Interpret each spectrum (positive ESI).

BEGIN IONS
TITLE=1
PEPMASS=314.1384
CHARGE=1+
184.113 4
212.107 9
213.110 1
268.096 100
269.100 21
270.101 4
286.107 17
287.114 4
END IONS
The ion is C18H20NO4+. Class: Coumarins and derivatives. Retention 5.6 min.
Assigned peaks: 212.107 = C14H14NO+; 268.096 = C16H14NO3+ (loss of C2H6O); 286.107 = C16H16NO4+ (loss of C2H4)

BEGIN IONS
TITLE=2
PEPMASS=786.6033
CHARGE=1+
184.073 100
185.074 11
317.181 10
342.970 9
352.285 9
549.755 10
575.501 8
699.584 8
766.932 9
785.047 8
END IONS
phosphatidylcholine; PC 36:2; C44H84NO8P; [M+H]+. Sum composition; the individual chains are not resolved. Retention 7.7 min.
Assigned peaks: 184.073 = C5H15NO4P+; 352.285 = C21H38NO3+; 575.501 = C37H67O4+

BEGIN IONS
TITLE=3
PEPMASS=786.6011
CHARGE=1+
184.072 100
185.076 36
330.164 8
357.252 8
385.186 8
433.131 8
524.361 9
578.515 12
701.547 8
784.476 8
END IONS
Fragments are those of a phosphatidylcholine. Mass fits PC 36:2, C44H84NO8P, as [M+H]+. Sum composition; the individual chains are not resolved. Retention 8.4 min.
Assigned peaks: 184.072 = C5H15NO4P+; 578.515 = C36H68NO4+; 701.547 = C40H78O7P+ (loss of C4H7NO)

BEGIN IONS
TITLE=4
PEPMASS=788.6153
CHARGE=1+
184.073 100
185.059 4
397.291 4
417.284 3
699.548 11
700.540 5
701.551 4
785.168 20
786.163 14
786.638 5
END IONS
phosphatidylcholine; PC 36:1; C44H86NO8P; [M+H]+. Only the total of carbons and double bonds is known. Retention 9.2 min.
Assigned peaks: 184.073 = C5H15NO4P+; 699.548 = C44H76O4P+ (loss of H11NO4)

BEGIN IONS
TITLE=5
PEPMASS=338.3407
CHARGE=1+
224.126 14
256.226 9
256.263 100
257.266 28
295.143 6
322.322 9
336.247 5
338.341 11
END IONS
Ion C22H44NO+, likely [M+H]+ of C22H43NO; structure open. Retention 10.4 min.
Assigned peaks: 256.263 = C16H34NO+ (loss of C6H10); 338.341 = C22H44NO+ precursor
Structure candidates for C22H43NO [M+H]+, most likely first: 0.34 N-cyclohexylhexadecanamide, CCCCCCCCCCCCCCCC(=O)NC1CCCCC1; 0.66 something else

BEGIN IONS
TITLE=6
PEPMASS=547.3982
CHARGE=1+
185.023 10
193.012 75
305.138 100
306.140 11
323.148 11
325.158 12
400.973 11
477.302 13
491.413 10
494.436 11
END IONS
Ion C33H55O6+, likely [M+H]+ of C33H54O6; structure open. Retention 10.8 min.
Assigned peaks: 193.012 = C9H5O5+; 305.138 = C17H21O5+; 323.148 = C17H23O6+
Structure candidates for C33H54O6 [M+H]+, most likely first: 0.30 Tris(2-ethylhexyl)trimellitate, CCCCC(CC)COC(=O)c1ccc(C(=O)OCC(CC)CCCC)c(C(=O)OCC(CC)CCCC)c1; 0.24 trioctyl benzene-1,2,4-tricarboxylate, CCCCCCCCOC(=O)c1ccc(C(=O)OCCCCCCCC)c(C(=O)OCCCCCCCC)c1; 0.46 something else

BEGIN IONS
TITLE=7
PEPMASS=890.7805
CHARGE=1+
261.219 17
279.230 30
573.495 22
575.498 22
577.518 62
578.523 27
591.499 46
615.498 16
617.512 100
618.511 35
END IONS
The ion is C55H104NO7+. Class: Glycerolipids. Retention 10.9 min.
Assigned peaks: 279.230 = C18H31O2+; 577.518 = C37H69O4+; 591.499 = C37H67O5+; 617.512 = C39H69O5+; 618.511 = C38H68NO5+

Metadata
Mass spectrometer: maXis
Sample metadata: run type: blank; method: C18 reversed phase, ESI, maXis Q-TOF
Project: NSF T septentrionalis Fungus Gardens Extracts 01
